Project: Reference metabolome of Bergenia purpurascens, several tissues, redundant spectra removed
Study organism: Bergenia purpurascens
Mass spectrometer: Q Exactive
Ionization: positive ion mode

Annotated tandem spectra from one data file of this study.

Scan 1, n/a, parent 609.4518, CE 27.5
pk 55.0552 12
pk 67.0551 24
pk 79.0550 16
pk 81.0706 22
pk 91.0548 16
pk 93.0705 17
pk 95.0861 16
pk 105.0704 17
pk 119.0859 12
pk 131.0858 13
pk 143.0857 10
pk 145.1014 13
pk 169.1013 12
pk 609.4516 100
The ion is C39H61O5+. Confidence 0.95.
Assigned peaks: 55.0552: C4H7+; 67.0551: C5H7+; 79.0550: C6H7+; 81.0706: C6H9+; 91.0548: C7H7+; 93.0705: C7H9+; 95.0861: C7H11+; 105.0704: C8H9+; 119.0859: C9H11+; 131.0858: C10H11+; 143.0857: C11H11+; 145.1014: C11H13+; 169.1013: C13H13+; 609.4516: C39H61O5+ precursor

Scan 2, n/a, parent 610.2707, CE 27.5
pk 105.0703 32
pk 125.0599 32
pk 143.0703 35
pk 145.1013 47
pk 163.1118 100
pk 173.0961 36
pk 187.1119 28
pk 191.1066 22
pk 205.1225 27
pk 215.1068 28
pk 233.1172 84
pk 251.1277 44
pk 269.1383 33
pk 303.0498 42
The ion is C26H44NO15+. Confidence 0.99.
Assigned peaks: 105.0703: C8H9+; 125.0599: C7H9O2+; 143.0703: C7H11O3+; 145.1013: C11H13+; 163.1118: C11H15O+; 173.0961: C12H13O+; 187.1119: C13H15O+; 191.1066: C12H15O2+; 205.1225: C13H17O2+; 215.1068: C14H15O2+; 233.1172: C14H17O3+; 251.1277: C14H19O4+; 269.1383: C14H21O5+; 303.0498: C15H11O7+

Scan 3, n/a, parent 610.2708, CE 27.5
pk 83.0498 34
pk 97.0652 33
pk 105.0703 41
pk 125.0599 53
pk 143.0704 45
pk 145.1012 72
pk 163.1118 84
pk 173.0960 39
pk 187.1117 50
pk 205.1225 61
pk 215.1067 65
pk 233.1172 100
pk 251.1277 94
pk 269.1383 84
Likely formula C26H40O15 ([M+NH4]+, ion C26H44NO15+). Confidence 0.98.
Assigned peaks: 83.0498: C5H7O+; 97.0652: C6H9O+; 105.0703: C8H9+; 125.0599: C7H9O2+; 143.0704: C7H11O3+; 145.1012: C11H13+; 163.1118: C11H15O+; 173.0960: C12H13O+; 187.1117: C13H15O+; 205.1225: C13H17O2+; 215.1067: C14H15O2+; 233.1172: C14H17O3+; 251.1277: C14H19O4+; 269.1383: C14H21O5+

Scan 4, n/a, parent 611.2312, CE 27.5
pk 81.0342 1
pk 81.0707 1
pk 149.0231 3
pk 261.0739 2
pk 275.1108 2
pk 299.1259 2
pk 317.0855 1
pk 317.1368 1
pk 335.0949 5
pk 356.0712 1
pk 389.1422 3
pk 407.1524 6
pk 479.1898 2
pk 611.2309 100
Likely formula C27H40O14 ([M+Na]+, ion C27H40NaO14+). Confidence 0.97.
Assigned peaks: 81.0342: C5H5O+; 81.0707: C6H9+; 149.0231: C8H5O3+; 261.0739: C12H14NaO5+; 275.1108: C10H20NaO7+; 299.1259: C16H20NaO4+; 317.0855: C11H18NaO9+; 317.1368: C16H22NaO5+; 335.0949: C11H20NaO10+; 356.0712: C13H17NaO10+•; 389.1422: C15H26NaO10+; 407.1524: C15H28NaO11+; 479.1898: C22H32NaO10+; 611.2309: C27H40NaO14+ precursor

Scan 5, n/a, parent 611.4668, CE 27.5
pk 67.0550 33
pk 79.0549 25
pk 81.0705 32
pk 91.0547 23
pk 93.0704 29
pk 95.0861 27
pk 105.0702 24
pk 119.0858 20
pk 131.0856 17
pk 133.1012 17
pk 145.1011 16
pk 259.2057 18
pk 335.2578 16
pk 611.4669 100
The ion is C39H63O5+. Confidence 0.99.
Assigned peaks: 67.0550: C5H7+; 79.0549: C6H7+; 81.0705: C6H9+; 91.0547: C7H7+; 93.0704: C7H9+; 95.0861: C7H11+; 105.0702: C8H9+; 119.0858: C9H11+; 131.0856: C10H11+; 133.1012: C10H13+; 145.1011: C11H13+; 259.2057: C18H27O+; 335.2578: C21H35O3+; 611.4669: C39H63O5+ precursor

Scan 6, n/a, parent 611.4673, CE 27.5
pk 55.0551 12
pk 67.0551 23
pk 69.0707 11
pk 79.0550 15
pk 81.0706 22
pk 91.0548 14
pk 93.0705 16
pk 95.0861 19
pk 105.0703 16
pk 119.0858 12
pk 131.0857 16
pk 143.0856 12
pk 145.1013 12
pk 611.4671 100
The ion is C39H63O5+. Confidence 0.99.
Assigned peaks: 55.0551: C4H7+; 67.0551: C5H7+; 69.0707: C5H9+; 79.0550: C6H7+; 81.0706: C6H9+; 91.0548: C7H7+; 93.0705: C7H9+; 95.0861: C7H11+; 105.0703: C8H9+; 119.0858: C9H11+; 131.0857: C10H11+; 143.0856: C11H11+; 145.1013: C11H13+; 611.4671: C39H63O5+ precursor

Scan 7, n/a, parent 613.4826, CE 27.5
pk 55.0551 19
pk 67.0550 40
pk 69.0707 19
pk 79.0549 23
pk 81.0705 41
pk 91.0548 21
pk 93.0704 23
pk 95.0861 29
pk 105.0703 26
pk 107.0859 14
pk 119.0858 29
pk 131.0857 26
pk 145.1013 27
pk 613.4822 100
Likely formula C39H64O5 ([M+H]+, ion C39H65O5+). Class: Glycerolipids. Confidence 0.96.
Assigned peaks: 55.0551: C4H7+; 67.0550: C5H7+; 69.0707: C5H9+; 79.0549: C6H7+; 81.0705: C6H9+; 91.0548: C7H7+; 93.0704: C7H9+; 95.0861: C7H11+; 105.0703: C8H9+; 107.0859: C8H11+; 119.0858: C9H11+; 131.0857: C10H11+; 145.1013: C11H13+; 613.4822: C39H65O5+ precursor

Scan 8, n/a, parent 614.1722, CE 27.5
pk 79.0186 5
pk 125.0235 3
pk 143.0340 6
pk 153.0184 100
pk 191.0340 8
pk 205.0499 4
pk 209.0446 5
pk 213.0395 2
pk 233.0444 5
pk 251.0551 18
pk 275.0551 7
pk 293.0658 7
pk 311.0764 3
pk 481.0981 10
Likely formula C26H28O16 ([M+NH4]+, ion C26H32NO16+). Confidence 0.70.
Assigned peaks: 79.0186: C5H3O+; 143.0340: C6H7O4+; 153.0184: C7H5O4+; 191.0340: C10H7O4+; 205.0499: C11H9O4+; 209.0446: C10H9O5+; 233.0444: C12H9O5+; 251.0551: C12H11O6+; 275.0551: C14H11O6+; 293.0658: C14H13O7+; 481.0981: C21H21O13+

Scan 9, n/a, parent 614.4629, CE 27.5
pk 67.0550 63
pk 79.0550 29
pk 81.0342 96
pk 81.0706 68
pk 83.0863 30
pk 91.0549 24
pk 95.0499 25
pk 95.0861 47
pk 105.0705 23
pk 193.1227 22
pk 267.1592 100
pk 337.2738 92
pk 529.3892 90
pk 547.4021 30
Likely formula C34H60O8 ([M+NH4]+, ion C34H64NO8+). Confidence 0.98.
Assigned peaks: 67.0550: C5H7+; 79.0550: C6H7+; 81.0342: C5H5O+; 81.0706: C6H9+; 83.0863: C6H11+; 91.0549: C7H7+; 95.0499: C6H7O+; 95.0861: C7H11+; 105.0705: C8H9+; 193.1227: C12H17O2+; 267.1592: C15H23O4+; 337.2738: C21H37O3+; 529.3892: C33H53O5+

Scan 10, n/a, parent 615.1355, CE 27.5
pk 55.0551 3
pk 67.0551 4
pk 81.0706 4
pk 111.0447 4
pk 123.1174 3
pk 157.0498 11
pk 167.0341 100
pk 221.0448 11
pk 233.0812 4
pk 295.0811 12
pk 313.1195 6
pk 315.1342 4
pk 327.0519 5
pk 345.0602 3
Likely formula C29H26O15 ([M+H]+, ion C29H27O15+). Confidence 0.99.
Assigned peaks: 81.0706: C6H9+; 111.0447: C6H7O2+; 157.0498: C7H9O4+; 167.0341: C8H7O4+; 221.0448: C11H9O5+; 295.0811: C14H15O7+
Chance of each structure for C29H26O15 [M+H]+: COc1cc(C(=O)OC2C(Oc3c(-c4ccc(O)c(O)c4)oc4cc(O)cc(O)c4c3=O)OC(C)C(O)C2O)cc(O)c1O (in silico): 0.06; COc1c(O)cc(C(=O)OC2C(Oc3c(-c4ccc(O)c(O)c4)oc4cc(O)cc(O)c4c3=O)OC(C)C(O)C2O)cc1O (in silico): 0.04; something else: 0.90

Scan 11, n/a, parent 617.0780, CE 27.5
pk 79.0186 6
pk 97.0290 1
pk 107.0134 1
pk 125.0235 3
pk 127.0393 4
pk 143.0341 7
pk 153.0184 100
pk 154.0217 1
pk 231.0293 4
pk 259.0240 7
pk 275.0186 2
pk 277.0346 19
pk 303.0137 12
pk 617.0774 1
The ion is C27H21O17+. Confidence 0.99.
Assigned peaks: 79.0186: C5H3O+; 127.0393: C6H7O3+; 143.0341: C6H7O4+; 153.0184: C7H5O4+; 259.0240: C13H7O6+; 277.0346: C13H9O7+; 617.0774: C27H21O17+ precursor

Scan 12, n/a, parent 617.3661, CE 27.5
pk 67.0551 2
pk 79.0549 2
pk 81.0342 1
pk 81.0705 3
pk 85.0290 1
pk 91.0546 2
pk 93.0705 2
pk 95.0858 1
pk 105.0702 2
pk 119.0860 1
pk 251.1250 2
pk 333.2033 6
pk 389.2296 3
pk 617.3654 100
Likely formula C33H54O9 ([M+Na]+, ion C33H54NaO9+). Confidence 0.93.
Assigned peaks: 67.0551: C5H7+; 79.0549: C6H7+; 81.0342: C5H5O+; 81.0705: C6H9+; 85.0290: C4H5O2+; 91.0546: C7H7+; 93.0705: C7H9+; 95.0858: C7H11+; 105.0702: C8H9+; 119.0860: C9H11+; 251.1250: C12H20NaO4+; 333.2033: C18H30NaO4+; 389.2296: C21H34NaO5+; 617.3654: C33H54NaO9+ precursor
